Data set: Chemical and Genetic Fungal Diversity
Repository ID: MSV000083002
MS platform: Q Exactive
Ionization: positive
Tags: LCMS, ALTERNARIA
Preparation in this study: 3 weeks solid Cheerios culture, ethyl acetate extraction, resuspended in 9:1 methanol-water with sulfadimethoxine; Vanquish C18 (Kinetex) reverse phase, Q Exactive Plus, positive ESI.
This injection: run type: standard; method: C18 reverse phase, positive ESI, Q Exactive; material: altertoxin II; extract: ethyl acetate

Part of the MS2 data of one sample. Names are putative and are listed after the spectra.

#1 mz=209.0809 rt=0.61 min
strong (>30%): 55.0182 [C3H3O+] 149.0598 [C9H9O2+] 167.9770 177.0546 [C10H9O3+] 185.9876 191.0701 [C11H11O3+] 209.0798 [C11H13O4+ precursor]
medium (5-30%): 81.0699 [C6H9+] 84.9596 89.0597 [C4H9O2+] 93.0699 [C7H9+] 95.0855 [C7H11+] 107.0855 [C8H11+] 121.0648 [C8H9O+] 121.1012 [C9H13+] 131.0492 [C9H7O+] 145.0283 [C9H5O2+] 149.0958 157.9926 163.0751 [C10H11O2+] 181.0856 [C10H13O3+] 191.1064
#2 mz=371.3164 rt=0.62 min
strong (>30%): 91.0575 101.0598 [C5H9O2+] 111.0441 [C6H7O2+] 129.0547 [C6H9O3+] 147.0652 [C6H11O4+]
medium (5-30%): 57.0702 [C4H9+] 71.0856 [C5H11+] 73.0285 89.0598 133.0857 285.0097 355.0696
weak (<5%): 73.0470
#3 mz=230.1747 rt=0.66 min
strong (>30%): 55.0546 [C4H7+] 57.0702 [C4H9+] 67.0545 [C5H7+] 69.0701 [C5H9+] 71.0493 [C4H7O+] 81.0699 [C6H9+] 83.0854 [C6H11+] 85.0647 [C5H9O+] 95.0854 [C7H11+] 97.0651 [C6H9O+] 99.0441 [C5H7O2+] 107.0856 [C8H11+] 109.1012 [C8H13+] 119.0855 [C9H11+] 121.1013 [C9H13+] 147.1171 [C11H15+] 151.0731 153.0909 [C9H13O2+] 157.9927 164.9834 212.1645 [C12H22NO2+] 213.1119
#4 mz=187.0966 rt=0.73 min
strong (>30%): 81.0700 [C6H9+] 95.0856 [C7H11+] 123.0805 [C8H11O+] 151.0754 [C9H11O2+]
medium (5-30%): 67.0544 [C5H7+] 79.0543 [C6H7+] 83.0856 [C6H11+] 85.0649 [C5H9O+] 88.0216 105.0701 [C8H9+] 109.0650 [C7H9O+] 113.0233 [C5H5O3+] 123.1168 123.9454 127.0392 [C6H7O3+] 133.1012 141.0911 [C8H13O2+] 163.9403 164.9837 169.0860 [C9H13O3+] 181.9510 187.0956 [C9H15O4+ precursor]
#5 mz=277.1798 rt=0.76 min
strong (>30%): 235.1693 [C15H23O2+] 277.1799 [C17H25O3+ precursor]
medium (5-30%): 57.0702 [C4H9+] 71.0857 [C5H11+] 81.0701 [C6H9+] 91.0544 [C7H7+] 93.0701 [C7H9+] 95.0855 [C7H11+] 105.0700 [C8H9+] 119.0858 [C9H11+] 149.0236 [C8H5O3+] 161.0960 [C11H13O+] 163.1485 [C12H19+] 165.0545 [C9H9O3+] 179.1067 [C11H15O2+] 181.0834 203.1065 [C13H15O2+] 217.1947 221.1179 [C13H17O3+] 236.1729 241.1952 253.8807
#6 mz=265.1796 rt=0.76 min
strong (>30%): 57.0702 [C4H9+] 265.1797 [C16H25O3+ precursor]
medium (5-30%): 55.0546 [C4H7+] 67.0544 [C5H7+] 69.0700 [C5H9+] 81.0700 [C6H9+] 83.0856 [C6H11+] 93.0701 [C7H9+] 95.0855 [C7H11+] 97.1013 [C7H13+] 107.0856 [C8H11+] 109.1011 [C8H13+] 121.1012 [C9H13+] 135.0032 135.1171 [C10H15+] 149.0962 [C10H13O+] 149.1327 [C11H17+] 209.1177 [C12H17O3+] 242.8904 247.1339 247.1695 [C16H23O2+] 247.2421
#7 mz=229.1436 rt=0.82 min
strong (>30%): 57.0702 [C4H9+] 67.0544 [C5H7+] 69.0700 [C5H9+] 71.0856 [C5H11+] 81.0699 [C6H9+] 83.0857 [C6H11+] 95.0856 [C7H11+] 97.1013 [C7H13+] 109.1012 [C8H13+] 147.1168 [C11H15+] 151.0742 165.1277 [C11H17O+] 175.1487 229.1428 [C12H21O4+ precursor]
medium (5-30%): 60.0446 71.0492 [C4H7O+] 97.0651 [C6H9O+] 99.0441 [C5H7O2+] 99.0803 [C6H11O+] 123.1168 [C9H15+] 133.1010 [C10H13+] 169.0866 [C9H13O3+]
#8 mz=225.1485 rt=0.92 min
strong (>30%): 57.0702 [C4H9+] 67.0544 [C5H7+] 69.0701 [C5H9+] 71.0493 [C4H7O+] 81.0700 [C6H9+] 83.0856 [C6H11+] 93.0699 [C7H9+] 95.0856 [C7H11+] 99.0443 [C5H7O2+] 107.0857 [C8H11+] 109.0648 [C7H9O+] 109.1013 [C8H13+] 123.0440 [C7H7O2+] 123.1168 [C9H15+] 137.0962 [C9H13O+] 147.1171 [C11H15+] 165.0550 165.0911 [C10H13O2+] 184.9694 207.1019 207.1380 [C13H19O2+] 225.1480 [C13H21O3+ precursor]
#9 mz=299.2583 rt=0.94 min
strong (>30%): 57.0702 [C4H9+] 67.0544 [C5H7+] 69.0700 [C5H9+] 71.0857 [C5H11+] 81.0700 [C6H9+] 83.0855 [C6H11+] 85.1012 [C6H13+] 89.0597 95.0856 [C7H11+] 97.1013 [C7H13+] 109.1015 [C8H13+] 111.1168 [C8H15+] 123.1172 [C9H15+] 299.2580 [C18H35O3+ precursor]
medium (5-30%): 85.0649 [C5H9O+] 107.0856 [C8H11+] 121.1013 [C9H13+] 133.0860 245.2262 [C18H29+] 263.2369 [C18H31O+] 276.8990 281.2466 [C18H33O2+]
#10 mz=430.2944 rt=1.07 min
strong (>30%): 170.1179 [C9H16NO2+] 214.1076 [C10H16NO4+] 412.2847 [C26H38NO3+]
medium (5-30%): 98.9839 109.1013 [C8H13+] 161.1336 171.1193 182.1178 [C10H16NO2+] 196.0953 340.2250 358.2364 360.0297 383.2270 394.2733 [C26H36NO2+] 413.2852 430.2955 [C26H40NO4+ precursor]
weak (<5%): 90.9768 119.0853 [C9H11+] 253.1954 332.2844 384.2279 392.2461
#11 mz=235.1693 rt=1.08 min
strong (>30%): 235.1693 [C15H23O2+ precursor]
medium (5-30%): 57.0702 [C4H9+] 113.9637 175.1118 [C12H15O+] 179.1069 [C11H15O2+] 188.9244 193.9303 211.9411
weak (<5%): 81.0699 [C6H9+] 95.0856 [C7H11+] 101.0600 [C5H9O2+] 113.0595 [C6H9O2+] 119.0856 [C9H11+] 121.1009 [C9H13+] 131.9743 133.1014 [C10H13+] 147.1168 [C11H15+] 157.1013 [C12H13+] 189.1274 [C13H17O+] 207.0536 217.1226 217.1944
#12 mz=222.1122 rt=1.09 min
strong (>30%): 119.0492 [C8H7O+] 178.1228 [C11H16NO+] 222.1124 [C12H16NO3+ precursor]
medium (5-30%): 57.0702 [C4H9+] 58.0654 [C3H8N+] 73.0285 [C3H5O2+] 81.0699 [C6H9+] 89.0600 91.0543 [C7H7+] 95.0855 [C7H11+] 99.0442 [C5H7O2+] 107.0854 [C8H11+] 135.0440 [C8H7O2+] 135.0806 [C9H11O+] 137.0597 [C8H9O2+] 149.0229 [C8H5O3+] 161.0960 [C11H13O+] 163.0390 [C9H7O3+] 165.0546 [C9H9O3+] 175.1120 179.1065 [C11H15O2+] 205.1227
#13 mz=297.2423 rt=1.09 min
strong (>30%): 57.0702 [C4H9+] 59.0495 [C3H7O+] 67.0544 [C5H7+] 69.0699 [C5H9+] 71.0856 [C5H11+] 81.0700 [C6H9+] 83.0857 [C6H11+] 85.1013 [C6H13+] 93.0700 [C7H9+] 95.0855 [C7H11+] 97.1013 [C7H13+] 109.1014 [C8H13+] 121.1013 [C9H13+] 135.1169 [C10H15+] 173.0553 205.0810 228.9140 235.0915 256.9095 274.9175 279.2319 [C18H31O2+]
medium (5-30%): 87.0443 [C4H7O2+]
#14 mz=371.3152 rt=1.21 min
strong (>30%): 91.0575 101.0598 [C5H9O2+] 111.0442 [C6H7O2+] 129.0547 [C6H9O3+] 147.0652 [C6H11O4+]
medium (5-30%): 57.0702 [C4H9+] 71.0856 [C5H11+] 73.0285 89.0597 285.0091 303.0197 355.0690
weak (<5%): 73.0470 133.0855
#15 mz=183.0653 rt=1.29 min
strong (>30%): 95.0491 [C6H7O+] 113.9637 123.0440 [C7H7O2+] 131.9742 141.0546 [C7H9O3+] 155.0702 [C8H11O3+] 159.9690
medium (5-30%): 72.9371 90.9477 95.0855 [C7H11+] 123.0802 125.0598 [C7H9O2+] 137.0961 140.0467 [C7H8O3+•] 141.9586 165.0909 183.0654 [C9H11O4+ precursor]
weak (<5%): 81.0699 [C6H9+] 139.0753 [C8H11O2+]
#16 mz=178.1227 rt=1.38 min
strong (>30%): 119.0492 [C8H7O+] 178.1225 [C11H16NO+ precursor]
medium (5-30%): 58.0654 [C3H8N+] 88.0216 91.0542 [C7H7+] 133.0649 [C9H9O+] 147.0440 161.0597
weak (<5%): 55.0182 [C3H3O+] 57.0702 [C4H9+] 73.0285 81.0699 [C6H9+] 93.0699 [C7H9+] 95.0855 [C7H11+] 105.0699 [C8H9+] 119.0855 [C9H11+] 131.9743 133.1013 [C10H13+] 137.0600 155.9751 155.9963 172.9524
#17 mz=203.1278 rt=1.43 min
strong (>30%): 97.1012 [C7H13+] 125.0962 [C8H13O+] 161.0960 203.1275 [C10H19O4+ precursor]
medium (5-30%): 55.0546 [C4H7+] 60.0447 62.0603 69.0336 [C4H5O+] 81.0700 [C6H9+] 83.0855 [C6H11+] 84.9597 93.0699 [C7H9+] 95.0856 [C7H11+] 102.0914 107.0856 [C8H11+] 123.0804 [C8H11O+] 135.0805 [C9H11O+] 139.9822 153.0910 [C9H13O2+] 162.0072 184.1332 187.0968 [C9H15O4+]
#18 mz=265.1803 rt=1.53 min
strong (>30%): 57.0702 [C4H9+] 265.1801 [C16H25O3+ precursor]
medium (5-30%): 55.0546 [C4H7+] 67.0544 [C5H7+] 69.0701 [C5H9+] 81.0699 [C6H9+] 83.0857 [C6H11+] 93.0701 [C7H9+] 95.0856 [C7H11+] 97.1011 [C7H13+] 99.0441 [C5H7O2+] 107.0856 [C8H11+] 109.1011 [C8H13+] 121.1012 [C9H13+] 135.0031 135.1167 [C10H15+] 149.1322 [C11H17+] 209.1168 [C12H17O3+] 242.8907 247.1329 247.1700 [C16H23O2+] 247.2421
#19 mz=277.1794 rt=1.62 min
strong (>30%): 235.1693 [C15H23O2+] 277.1793 [C17H25O3+ precursor]
medium (5-30%): 57.0702 [C4H9+] 71.0855 [C5H11+] 81.0700 [C6H9+] 93.0698 [C7H9+] 95.0854 [C7H11+] 105.0699 [C8H9+] 107.0854 [C8H11+] 161.0959 [C11H13O+] 163.1474 [C12H19+] 175.1114 [C12H15O+] 179.1065 [C11H15O2+] 203.1068 [C13H15O2+] 217.1949 221.1173 [C13H17O3+] 236.1722 253.8805 254.9102 272.9210
weak (<5%): 149.0229 [C8H5O3+] 157.0493
#20 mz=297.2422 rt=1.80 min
strong (>30%): 57.0703 [C4H9+] 59.0495 [C3H7O+] 67.0544 [C5H7+] 69.0700 [C5H9+] 71.0856 [C5H11+] 81.0699 [C6H9+] 83.0855 [C6H11+] 95.0856 [C7H11+] 97.1013 [C7H13+] 109.1013 [C8H13+] 121.1011 [C9H13+] 205.0813 228.9137 232.9285 256.9090 279.2316 [C18H31O2+]
medium (5-30%): 55.0546 [C4H7+] 99.0805 [C6H11O+] 135.1170 [C10H15+] 235.0922 250.9383 274.9188

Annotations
1 (209.0809): Ion formula C11H13O4+; adduct and structure open.
2 (371.3164): [M+H]+ of C22H42O4. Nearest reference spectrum Di(2-ethylhexyl) adipate, CCCCC(CC)COC(=O)CCCCC(=O)OCC(CC)CCCC; the fit is partial, so an isomer is as likely. Class: Lipids and lipid-like molecules > Fatty Acyls.
3 (230.1747): Ion formula C12H24NO3+; adduct and structure open.
4 (187.0966): Ion formula C9H15O4+; adduct and structure open.
5 (277.1798): Ion formula C17H25O3+; adduct and structure open.
6 (265.1796): Ion formula C16H25O3+; adduct and structure open.
7 (229.1436): Likely formula C12H20O4 ([M+H]+, ion C12H21O4+).
8 (225.1485): Likely formula C13H20O3 ([M+H]+, ion C13H21O3+).
9 (299.2583): Ion formula C18H35O3+; adduct and structure open.
10 (430.2944): [M+H]+ of C26H39NO4; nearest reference CC1(C2C=CC3CC(C)CC(C)C3C2C(=O)c2c(O)c(C(C)CC)n(C)c2O)OC1C, or a close isomer.
11 (235.1693): Likely formula C15H22O2 ([M+H]+, ion C15H23O2+).
12 (222.1122): Ion formula C12H16NO3+; adduct and structure open.
13 (297.2423): Ion formula C18H33O3+; adduct and structure open.
14 (371.3152): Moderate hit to Di(2-ethylhexyl) adipate, CCCCC(CC)COC(=O)CCCCC(=O)OCC(CC)CCCC; C22H42O4 as [M+H]+. The formula is firmer than the structure.
15 (183.0653): Likely formula C9H10O4 ([M+H]+, ion C9H11O4+).
Ranked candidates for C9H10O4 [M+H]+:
- Syringaldehyde, COc1cc(C=O)cc(OC)c1O, p=0.39
- other, p=0.61
16 (178.1227): Ion formula C11H16NO+; adduct and structure open.
Ranked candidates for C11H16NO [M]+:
- trimethyl(phenacyl)azanium, C[N+](C)(C)CC(=O)c1ccccc1, p=0.17
- other, p=0.83
17 (203.1278): Likely formula C10H18O4 ([M+H]+, ion C10H19O4+).
Ranked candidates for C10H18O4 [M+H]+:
- COC(=O)CCCCCCCC(=O)O, p=0.26
- Sebacic acid, O=C(O)CCCCCCCCC(=O)O, p=0.12
- other, p=0.62
18 (265.1803): Ion formula C16H25O3+; adduct and structure open.
19 (277.1794): Ion formula C17H25O3+; adduct and structure open.
20 (297.2422): Ion formula C18H33O3+; adduct and structure open.
